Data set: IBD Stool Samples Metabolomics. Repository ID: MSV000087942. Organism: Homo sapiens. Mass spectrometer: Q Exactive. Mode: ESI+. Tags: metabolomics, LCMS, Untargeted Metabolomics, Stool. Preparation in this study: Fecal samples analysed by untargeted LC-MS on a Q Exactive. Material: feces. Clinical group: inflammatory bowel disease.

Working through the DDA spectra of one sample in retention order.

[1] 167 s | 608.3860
89.060 100 C4H9O2+
133.086 58 C6H13O3+
87.044 12 C4H7O2+
177.112 11 C8H17O4+
134.090 4
90.063 4
131.071 4
221.139 2 C10H21O5+
73.065 2 C4H9O+
283.175 1
117.091 1 C6H13O2+
107.071 1
175.097 1
591.358 1
ID: [M+NH4]+ of C26H54O14. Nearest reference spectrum HO-PEG13-OH, OCCOCCOCCOCCOCCOCCOCCOCCOCCOCCOCCOCCOCCO; the fit is partial, so an isomer is as likely.

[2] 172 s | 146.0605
118.065 100 C8H8N+ (CO lost)
146.060 46 C9H8NO+ precursor
100.112 23
119.069 9
123.965 7
91.054 4
122.020 3
101.116 3
72.081 3
100.076 2
58.066 2
91.889 1
105.954 1
86.096 1
ID: The ion is C9H8NO+. Class: Indoles and derivatives. Confidence 1.00.

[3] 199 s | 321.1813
168.102 100 C9H14NO2+
150.092 75 C9H12NO+
108.081 53 C7H10N+
178.087 50 C10H12NO2+
126.092 45 C7H12NO+
275.176 35 C16H23N2O2+ (CH2O2 lost)
303.171 29 C17H23N2O3+ (H2O lost)
196.097 23 C10H14NO3+
83.086 19 C6H11+
136.076 15 C8H10NO+
55.055 12 C4H7+
169.105 10
321.181 9 C17H25N2O4+ precursor
293.186 9 C16H25N2O3+ (CO lost)
ID: Likely formula C17H24N2O4 ([M+H]+, ion C17H25N2O4+). Confidence 0.92.

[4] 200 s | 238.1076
238.108 100 C12H16NO4+ precursor
136.040 60 C7H6NO2+
220.097 44 C12H14NO3+ (H2O lost)
146.061 40 C9H8NO+ (C3H8O3 lost)
89.060 36 C4H9O2+
133.086 30 C6H13O3+
147.068 27 C9H9NO+•
57.070 24 C4H9+
91.888 17
85.065 14 C5H9O+
118.065 12 C8H8N+
90.977 12
73.029 10 C3H5O2+
123.081 10 C8H11O+
ID: Likely formula C12H15NO4 ([M+H]+, ion C12H16NO4+). Confidence 0.99.
Ranked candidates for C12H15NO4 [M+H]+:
2-hydroxy-5-(pentanoylamino)benzoic acid, CCCCC(=O)Nc1ccc(O)c(C(=O)O)c1 (in silico), p=0.06
2-hydroxy-5-(3-methylbutanoylamino)benzoic acid, CC(C)CC(=O)Nc1ccc(O)c(C(=O)O)c1, p=0.04
none of these, p=0.90

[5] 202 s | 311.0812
311.081 100 C12H15N4O4S+ precursor
156.077 74 C6H10N3O2+
156.012 66 C6H6NO2S+
108.045 33 C6H6NO+
245.104 19 C12H13N4O2+ (H2O2S lost)
92.050 16 C6H6N+
218.023 11 C6H8N3O4S+ (C6H7N lost)
157.080 5
155.069 5
157.015 4
110.060 3 C6H8NO+
154.061 3 C6H8N3O2+
230.080 3
173.059 2
ID: Sulfadimethoxine, C12H14N4O4S, [M+H]+, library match (level 2). SMILES COc1cc(NS(=O)(=O)c2ccc(N)cc2)nc(OC)n1 The isomer Sulfadoxine (COc1ncnc(NS(=O)(=O)c2ccc(N)cc2)c1OC) fits about as well.

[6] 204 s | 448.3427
430.332 100 C27H44NO3+ (H2O lost)
431.335 34
128.071 21 C6H10NO2+
161.133 6 C12H17+
273.222 6 C19H29O+
100.076 4 C5H10NO+
432.339 4
430.362 3
91.888 2
371.962 2
81.034 2
255.211 2
301.114 2
274.225 2
ID: The ion is C27H46NO4+. Confidence 1.00.

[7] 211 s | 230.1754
212.165 100 C12H22NO2+ (H2O lost)
166.159 30 C11H20N+ (CH2O2 + H2O lost)
149.133 27 C11H17+ (CH7NO3 lost)
83.086 17 C6H11+
167.143 13 C11H19O+ (CH5NO2 lost)
213.168 11
194.154 9 C12H20NO+ (2 H2O lost)
93.070 9 C7H9+
195.139 8 C12H19O2+ (H2O + NH3 lost)
107.086 7 C8H11+
111.081 7 C7H11O+
55.055 7 C4H7+
69.070 6 C5H9+
121.102 6 C9H13+
ID: Likely formula C12H23NO3 ([M+H]+, ion C12H24NO3+). Class: Fatty Acyls. Confidence 0.96.
Ranked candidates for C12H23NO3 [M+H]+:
12-amino-12-oxododecanoic acid, NC(=O)CCCCCCCCCCC(=O)O (in silico), p=0.21
none of these, p=0.79

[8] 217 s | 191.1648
59.050 100 C3H7O+
128.020 28
57.070 19 C4H9+
119.050 15
110.009 4
146.030 3
60.053 3
100.024 3
107.960 2
58.074 1
87.044 1
91.889 1
86.993 1
57.034 1
ID: Likely formula C10H22O3 ([M+H]+, ion C10H23O3+). Class: Organooxygen compounds. Confidence 0.90.
Ranked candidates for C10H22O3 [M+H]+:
1-(1-butoxypropan-2-yloxy)propan-2-ol, CCCCOCC(C)OCC(C)O, p=0.27
2-(2-butoxypropoxy)propan-1-ol, CCCCOC(C)COC(C)CO, p=0.05
3-(3-butoxypropoxy)propan-1-ol, CCCCOCCCOCCCO (in silico), p=0.03
1-(2-butoxypropoxy)propan-2-ol, CCCCOC(C)COCC(C)O, p=0.03
none of these, p=0.62

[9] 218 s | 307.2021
182.118 100 C10H16NO2+
122.097 30 C8H12N+
247.181 15 C15H23N2O+ (C2H4O2 lost)
183.121 10
307.202 9 C17H27N2O3+ precursor
164.107 8 C10H14NO+
126.092 5 C7H12NO+
83.086 4
248.184 3
123.100 2
55.055 2
90.977 2
289.191 2
165.091 1
ID: Tentative composition C17H27N2O3+. Confidence 0.51.

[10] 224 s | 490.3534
430.332 100 C27H44NO3+ (C2H4O2 lost)
490.353 60 C29H48NO5+ precursor
273.221 52 C19H29O+
255.211 26 C19H27+
383.295 25 C26H39O2+
431.336 22
161.133 19 C12H17+
70.065 17 C4H8N+
412.322 16 C27H42NO2+ (C2H6O3 lost)
121.065 12 C8H9O+
161.096 11 C11H13O+
147.117 10 C11H15+
165.091 10 C10H13O2+
274.225 9
ID: Likely formula C29H47NO5 ([M+H]+, ion C29H48NO5+). Class: Steroids and steroid derivatives. Confidence 0.91.
Ranked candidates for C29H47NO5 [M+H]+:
CC(=O)OC1CC(CO)CNC12OC1CC3C4CCC5CC(O)CCC5(C)C4CCC3(C)C1C2C (in silico), p=0.15
CC(=O)OC1CCC2(C)C(CCC3C2CCC2(C)C3CC3OC4(NCC(CO)CC4O)C(C)C32)C1 (in silico), p=0.03
none of these, p=0.82

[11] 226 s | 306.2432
306.243 100 C19H32NO2+ precursor
80.050 23 C5H6N+
180.102 3 C10H14NO2+
69.070 2 C5H9+
181.106 1
81.053 1
83.086 1 C6H11+
55.055 1
90.977 1
57.070 1
97.101 1
135.117 1
ID: The ion is C19H32NO2+. Confidence 1.00.

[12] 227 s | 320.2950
320.295 100 C21H38NO+ precursor
91.054 35 C7H7+
228.233 20 C14H30NO+ (C7H8 lost)
58.066 11 C3H8N+
80.948 5
174.921 3
111.081 3 C7H11O+
149.903 2
110.917 2
ID: Likely formula C21H38NO ([M]+, ion C21H38NO+). Class: Benzene and substituted derivatives. Confidence 0.92.
Ranked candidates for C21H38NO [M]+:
benzyl-(12-hydroxydodecyl)-dimethylazanium, C[N+](C)(CCCCCCCCCCCCO)Cc1ccccc1, p=0.48
benzyl-(2-hydroxydodecyl)-dimethylazanium, CCCCCCCCCCC(O)C[N+](C)(C)Cc1ccccc1, p=0.12
benzyl-(11-hydroxydodecyl)-dimethylazanium, CC(O)CCCCCCCCCC[N+](C)(C)Cc1ccccc1, p=0.10
none of these, p=0.30

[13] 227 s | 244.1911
226.180 100 C13H24NO2+ (H2O lost)
180.175 29 C12H22N+ (CH2O2 + H2O lost)
163.148 15 C12H19+ (CH7NO3 lost)
227.184 15
208.170 10 C13H22NO+ (2 H2O lost)
81.070 9 C6H9+
95.086 8 C7H11+
83.086 8 C6H11+
107.086 7 C8H11+
121.101 6 C9H13+
97.101 5 C7H13+
173.133 5 C13H17+ (H9NO3 lost)
181.159 5 C12H21O+ (CH5NO2 lost)
198.186 4 C12H24NO+ (CH2O2 lost)
ID: Likely formula C13H25NO3 ([M+H]+, ion C13H26NO3+). Class: Fatty Acyls. Confidence 0.99.
Ranked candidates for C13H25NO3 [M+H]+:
13-amino-13-oxotridecanoic acid, NC(=O)CCCCCCCCCCCC(=O)O (in silico), p=0.21
none of these, p=0.79

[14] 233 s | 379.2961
361.285 100 C22H37N2O2+ (H2O lost)
72.081 61 C4H10N+
344.259 50 C22H34NO2+ (H2O + NH3 lost)
362.289 30
379.296 28 C22H39N2O3+ precursor
81.070 14 C6H9+
245.190 13 C17H25O+
147.081 12 C10H11O+
273.185 11
345.263 10
290.212 10 C18H28NO2+ (C4H11NO lost)
67.055 10 C5H7+
255.175 9
163.076 8 C10H11O2+
ID: Likely formula C22H38N2O3 ([M+H]+, ion C22H39N2O3+). Confidence 0.89.

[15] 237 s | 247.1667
124.087 100 C6H10N3+
64.978 12
59.050 6
101.060 5
178.958 4
148.087 4 C8H10N3+ (C4H9N3 lost)
57.034 4
208.774 3
123.905 3
91.891 3
57.943 3
ID: The ion is C12H19N6+. Confidence 0.92.

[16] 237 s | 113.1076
96.081 100 C6H10N+ (NH3 lost)
70.065 88 C4H8N+ (C2H5N lost)
113.108 54 C6H13N2+ precursor
71.029 44
72.081 41 C4H10N+ (C2H3N lost)
72.937 19
58.066 16 C3H8N+ (C3H5N lost)
80.035 16
85.076 14 C4H9N2+ (C2H4 lost)
90.948 11
79.054 8
86.060 8
68.050 7 C4H6N+ (C2H7N lost)
97.084 7
ID: The ion is C6H13N2+. Confidence 1.00.

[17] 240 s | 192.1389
119.049 100 C8H7O+ (C4H11N lost)
192.139 88 C12H18NO+ precursor
128.020 65
135.117 15 C10H15+ (C2H3NO lost)
129.020 13
135.044 9
120.053 9
100.076 8 C5H10NO+ (C7H8 lost)
130.017 8
110.009 8
146.030 8
100.024 6
149.060 6
87.044 6
ID: The ion is C12H18NO+. Confidence 1.00.

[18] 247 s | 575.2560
440.224 100
250.103 67 C17H13FN+
292.150 35 C20H19FN+
441.227 25
276.119 23 C19H15FN+
380.166 15
251.106 13
422.212 11
362.155 9
294.166 8 C20H21FN+
293.154 7
238.103 7 C16H13FN+
108.045 7 C6H6NO+
466.203 6
ID: [M+H]+ of C33H35FN2O6. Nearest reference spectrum para-Hydroxyatorvastatin, CC(C)c1c(C(=O)Nc2ccc(O)cc2)c(-c2ccccc2)c(-c2ccc(F)cc2)n1CCC(O)CC(O)CC(=O)O; the fit is partial, so an isomer is as likely. The spectrum does not separate it from ortho-Hydroxyatorvastatin (CC(C)c1c(C(=O)Nc2ccccc2O)c(-c2ccccc2)c(-c2ccc(F)cc2)n1CCC(O)CC(O)CC(=O)O).

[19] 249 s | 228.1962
95.086 100 C7H11+
175.149 66 C13H19+ (2 H2O + NH3 lost)
109.101 57 C8H13+
83.086 40 C6H11+
81.070 39 C6H9+
193.159 29 C13H21O+ (H2O + NH3 lost)
97.101 27 C7H13+
67.055 27 C5H7+
133.102 24 C10H13+ (C3H13NO2 lost)
119.086 21 C9H11+
69.070 19 C5H9+
55.055 18 C4H7+
93.070 14 C7H9+
111.081 11 C7H11O+
ID: The ion is C13H26NO2+. Confidence 1.00.

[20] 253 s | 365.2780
365.278 100 C19H38N2NaO3+ precursor
126.053 55 C4H9NNaO2+
307.272 54 C17H36N2NaO+ (C2H2O2 lost)
262.214 44 C15H29NNaO+
240.232 32 C15H30NO+
308.276 10
241.236 7
263.218 6
90.977 4
127.056 2
91.890 2
358.081 1
287.127 1
123.080 1
ID: Lauramidopropyl betaine, CCCCCCCCCCCC(=O)NCCC[N+](C)(C)CC(=O)[O-] or a close isomer (C19H38N2O3, [M+Na]+). Class: Carboxylic acids and derivatives. Confidence 0.92.
Ranked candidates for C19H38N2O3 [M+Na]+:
Lauramidopropyl betaine, CCCCCCCCCCCC(=O)NCCC[N+](C)(C)CC(=O)[O-], p=0.92
none of these, p=0.08

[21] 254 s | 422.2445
130.066 100 C9H8N+
168.102 46 C9H14NO2+
180.102 27 C10H14NO2+
293.186 23 C16H25N2O3+
131.069 9
108.081 6 C7H10N+
169.105 4
294.190 4
275.176 3
150.092 3
181.106 3
126.092 2
82.945 1
90.977 1
ID: Likely formula C25H31N3O3 ([M+H]+, ion C25H32N3O3+). Confidence 0.90.

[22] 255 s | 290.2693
290.269 100 C16H36NO3+ precursor
242.248 36 C15H32NO+ (CH4O2 lost)
122.082 7 C4H12NO3+
74.060 7 C3H8NO+
88.076 6 C4H10NO+
56.050 5 C3H6N+
243.251 4
90.977 3
58.066 3 C3H8N+
118.086 2 C5H12NO2+
57.070 2 C4H9+
71.086 2 C5H11+
169.086 1
86.060 1
ID: The ion is C16H36NO3+. Class: Organonitrogen compounds. Confidence 0.99.

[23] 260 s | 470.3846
381.316 100 C27H41O+ (H11NO4 lost)
399.326 84 C27H43O2+ (H9NO3 lost)
417.337 52 C27H45O3+ (2 H2O + NH3 lost)
382.319 34
145.102 24 C11H13+
400.330 23
109.102 17 C8H13+
227.180 15 C17H23+
363.306 15
253.196 14 C19H25+
418.342 14
159.117 12 C12H15+
147.117 11 C11H15+
81.070 10 C6H9+
ID: Likely formula C27H48O5 ([M+NH4]+, ion C27H52NO5+). Class: Steroids and steroid derivatives. Confidence 0.97.
Ranked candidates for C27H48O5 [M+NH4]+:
5beta-Bufol, CC(CCCC(C)(O)CO)C1CCC2C3C(O)CC4CC(O)CCC4(C)C3CC(O)C12C, p=0.14
5b-Cholestane-3a,7a,12a,24,25-pentol, CC(CCC(O)C(C)(C)O)C1CCC2C3C(O)CC4CC(O)CCC4(C)C3CC(O)C12C, p=0.08
5b-Cholestane-3a,7a,12a,23R,25-pentol, CC(CC(O)CC(C)(C)O)C1CCC2C3C(O)CC4CC(O)CCC4(C)C3CC(O)C12C, p=0.05
5beta-cholestane-3alpha,7alpha,12alpha,24,26-pentol, CC(CO)C(O)CCC(C)C1CCC2C3C(O)CC4CC(O)CCC4(C)C3CC(O)C12C, p=0.04
none of these, p=0.69

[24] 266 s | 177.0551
149.024 100 C8H5O3+ (C2H4 lost)
88.022 11
150.027 6
73.029 4
121.101 3
121.029 3
128.951 3
177.055 2 C10H9O3+ precursor
131.975 2
172.904 2
134.851 2
78.018 2
ID: The ion is C10H9O3+. May be an in-source fragment. Confidence 0.96.

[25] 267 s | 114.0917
72.081 100 C4H10N+ (C2H2O lost)
114.092 66 C6H12NO+ precursor
70.065 35 C4H8N+ (C2H4O lost)
96.081 32 C6H10N+ (H2O lost)
71.029 32
58.066 17 C3H8N+ (C3H4O lost)
98.097 11
55.055 10 C4H7+ (C2H5NO lost)
74.097 6
85.076 5
80.035 5
97.084 5
97.065 5 C6H9O+ (NH3 lost)
72.028 5
ID: The ion is C6H12NO+. Confidence 1.00.

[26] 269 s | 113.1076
70.065 100 C4H8N+ (C2H5N lost)
96.081 97 C6H10N+ (NH3 lost)
71.029 73
72.081 56 C4H10N+ (C2H3N lost)
113.108 54 C6H13N2+ precursor
58.066 18 C3H8N+ (C3H5N lost)
80.035 15
79.055 13
85.076 11 C4H9N2+ (C2H4 lost)
72.937 10
97.084 10
86.060 9
69.070 6 C5H9+ (CH4N2 lost)
68.050 6 C4H6N+ (C2H7N lost)
ID: The ion is C6H13N2+. Confidence 1.00.

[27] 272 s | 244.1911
226.180 100 C13H24NO2+ (H2O lost)
180.175 24 C12H22N+ (CH2O2 + H2O lost)
163.148 21 C12H19+ (CH7NO3 lost)
107.967 14
90.977 13
95.086 13 C7H11+
81.070 12 C6H9+
121.101 11 C9H13+
227.184 11
107.086 10 C8H11+
83.086 10 C6H11+
208.170 9 C13H22NO+ (2 H2O lost)
109.065 9 C7H9O+
169.086 8
ID: Likely formula C13H25NO3 ([M+H]+, ion C13H26NO3+). Class: Fatty Acyls. Confidence 0.93.
Ranked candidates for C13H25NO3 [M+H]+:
13-amino-13-oxotridecanoic acid, NC(=O)CCCCCCCCCCCC(=O)O (in silico), p=0.21
none of these, p=0.79

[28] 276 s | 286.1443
201.055 100 C12H9O3+ (piece *C(=O)C=CC=Cc1ccc2c(c1)OCO2)
286.144 89 C17H20NO3+ precursor
135.045 20 C8H7O2+
202.059 15
112.076 9 C6H10NO+ (piece *C(=O)N1CCCCC1)
171.044 7 C11H7O2+
69.070 5 C5H9+
82.945 5
173.060 5 C11H9O2+ (piece *C=CC=Cc1ccc2c(c1)OCO2)
143.049 4 C10H7O+
86.097 4 C5H12N+ (piece *N1CCCCC1)
115.054 3 C9H7+
84.081 3 C5H10N+ tetrahydropyridinium (piperidine type)
95.086 3
ID: Neutral formula C17H19NO3 ([M+H]+); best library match Piperine, SMILES O=C(C=CC=Cc1ccc2c(c1)OCO2)N1CCCCC1.

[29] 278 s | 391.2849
309.258 100 C23H33+ (CH6O4 lost)
149.024 95
355.264 58 C24H35O2+ (2 H2O lost)
145.102 54 C11H13+
310.261 28
373.274 27 C24H37O3+ (H2O lost)
337.253 22 C24H33O+ (3 H2O lost)
149.133 20 C11H17+
356.267 18
215.180 13 C16H23+
71.086 13
201.164 12 C15H21+
199.149 11 C15H19+
319.242 10 C24H31+ (H8O4 lost)
ID: [M+H]+, C24H38O4, CC(CCC(=O)O)C1CCC2C3CCC4CC(O)CCC4(C)C3CC(=O)C12C, 12-Ketolithocholic acid [level 2]. Compound class: Lipids and lipid-like molecules / Steroids and steroid derivatives.

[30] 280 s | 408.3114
309.258 100 C23H33+ (CH9NO4 lost)
373.274 74 C24H37O3+ (H2O + NH3 lost)
355.263 71 C24H35O2+ (2 H2O + NH3 lost)
145.102 31 C11H13+
310.261 27
337.253 25 C24H33O+ (H9NO3 lost)
356.267 22
391.285 18 C24H39O4+ (NH3 lost)
374.278 17
149.133 12 C11H17+
215.180 10 C16H23+
319.243 7
213.164 7 C16H21+
199.149 7 C15H19+
ID: Formula C24H38O4, ion [M+NH4]+. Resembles 12-Ketolithocholic acid (OC(=O)CCC(C)C1CCC2C3CCC4CC(O)CCC4(C)C3CC(=O)C12C) but not peak for peak; possibly an isomer. Class: Lipids and lipid-like molecules / Steroids and steroid derivatives.
